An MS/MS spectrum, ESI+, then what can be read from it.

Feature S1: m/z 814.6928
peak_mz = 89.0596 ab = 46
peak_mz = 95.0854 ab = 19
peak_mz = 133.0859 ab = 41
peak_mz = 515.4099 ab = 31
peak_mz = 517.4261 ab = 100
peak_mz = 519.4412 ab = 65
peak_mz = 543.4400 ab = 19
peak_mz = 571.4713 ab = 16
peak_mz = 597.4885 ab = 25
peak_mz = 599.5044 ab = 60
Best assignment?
Ion C51H92NO6+, likely [M+NH4]+ of C51H88O6; structure open. Class: Glycerolipids. Confidence 0.99. Retention time: 10.7 min. Collision energy 35.
Assigned peaks: 95.0854 C7H11+; 515.4099 C33H55O4+; 517.4261 C33H57O4+; 519.4412 C33H59O4+; 543.4400 C35H59O4+; 571.4713 C37H63O4+; 597.4885 C39H65O4+; 599.5044 C39H67O4+

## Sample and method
Organism or sample type: Homo sapiens
Acquired on: Obitrap ID-X Tribrid
Clinical group: deceased body donor
Decomposition stage: Fresh
Method: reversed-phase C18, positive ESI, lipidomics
Time: 2-10 days (fresh, pre-placement)
Material: tibial bone
Project: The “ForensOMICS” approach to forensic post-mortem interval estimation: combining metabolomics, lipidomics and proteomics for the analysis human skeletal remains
